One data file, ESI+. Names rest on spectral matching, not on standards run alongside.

add_spectrum(id=1, selected_ion_mz=183.0648, precursor_charge="1+", mz=np.array([183.0666, 165.0934, 155.0739, 140.0436, 124.0423, 123.0450, 123.0186, 95.0533]), intensity=np.array([100, 11, 37, 11, 8, 38, 10, 47]), assignment=["C9H11O4+ precursor", "", "", "", "", "C7H7O2+ (C2H4O2 lost)", "", ""])
Assignment: [M+H]+, C9H10O4, COc1cc(C=O)cc(OC)c1O, Syringaldehyde [level 2]. Compound class: Benzenoids / Phenols. It comes off at 2.7 min.

add_spectrum(id=2, selected_ion_mz=183.1738, precursor_charge="1+", mz=np.array([183.1748, 165.1669, 165.0814, 140.0424, 125.0482, 123.1165, 123.0781, 110.1072, 109.0984, 99.1159, 97.9882, 97.0963, 96.0888, 95.0864, 85.0648, 83.0865, 83.0669, 81.0741]), intensity=np.array([65, 15, 8, 9, 8, 6, 10, 9, 35, 9, 6, 16, 14, 100, 14, 7, 7, 9]), assignment=["C12H23O+ precursor", "", "", "", "", "C9H15+ (C3H8O lost)", "", "", "", "C7H15+ (C5H8O lost)", "", "", "", "C7H11+ (C5H12O lost)", "C5H9O+ (C7H14 lost)", "C6H11+", "", ""])
Assignment: C12H23O+; most likely C12H22O as [M+H]+. No structure assigned. It comes off at 6.3 min.
Chance of each structure for C12H22O [M+H]+: Geosmin, CC1CCCC2(C)CCCCC12O (38%) | CC1CCC(CO)C2CCCCC12 (6%) | 5-methylspiro[5.5]undecan-3-ol, CC1CC(O)CCC12CCCCC2 (6%) | other (50%)

add_spectrum(id=3, selected_ion_mz=324.2882, precursor_charge="1+", mz=np.array([283.2636, 266.2569, 266.2254, 265.2501, 247.2413, 213.1889, 209.1888, 195.1722, 185.1569, 181.1420, 177.1628, 171.1340, 163.1464, 157.1208, 154.0936, 97.1017, 95.0857, 85.0999]), intensity=np.array([80, 23, 14, 100, 45, 24, 13, 27, 18, 13, 11, 11, 16, 16, 11, 18, 16, 12]), assignment=["C18H35O2+ (C2H3N lost)", "", "", "C18H33O+ (C2H5NO lost)", "C18H31+ (C2H7NO2 lost)", "", "C14H25O+", "", "", "", "C13H21+", "", "C12H19+", "C9H17O2+", "", "C7H13+", "C7H11+", "C6H13+"])
Assignment: Composition C20H38NO2+; not identified further. It comes off at 7.7 min.

add_spectrum(id=4, selected_ion_mz=461.3985, precursor_charge="1+", mz=np.array([459.3884, 444.3983, 444.3092, 443.3860, 425.3740, 251.1987, 239.1399, 233.2265, 191.1802, 183.1295, 175.1424, 163.1270, 155.0890, 149.1336, 143.1087, 127.1110, 125.0915, 123.1234]), intensity=np.array([14, 43, 15, 100, 26, 19, 11, 15, 10, 19, 18, 15, 17, 13, 15, 21, 12, 14]), assignment=["", "", "", "C30H51O2+ (H2O lost)", "C30H49O+ (2 H2O lost)", "C16H27O2+", "", "C17H29+", "C14H23+", "", "", "", "", "C11H17+", "", "C8H15O+", "", ""])
Assignment: Composition C30H53O3+; not identified further. It comes off at 8.5 min.
Chance of each structure for C30H52O3 [M+H]+: Protopanaxadiol, CC(C)=CCCC(C)(O)C1CCC2(C)C1C(O)CC1C3(C)CCC(O)C(C)(C)C3CCC12C (30%) | other (70%)

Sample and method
Species: Homo sapiens
Instrument: maXis
Study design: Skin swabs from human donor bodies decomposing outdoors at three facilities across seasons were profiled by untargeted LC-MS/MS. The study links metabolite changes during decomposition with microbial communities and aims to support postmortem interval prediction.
This injection: clinical group: deceased; extract: 80% methanol; treatment: decomposition of donor body outdoors; method: reverse phase C18, positive ESI, maXis II; material: skin swab
Project: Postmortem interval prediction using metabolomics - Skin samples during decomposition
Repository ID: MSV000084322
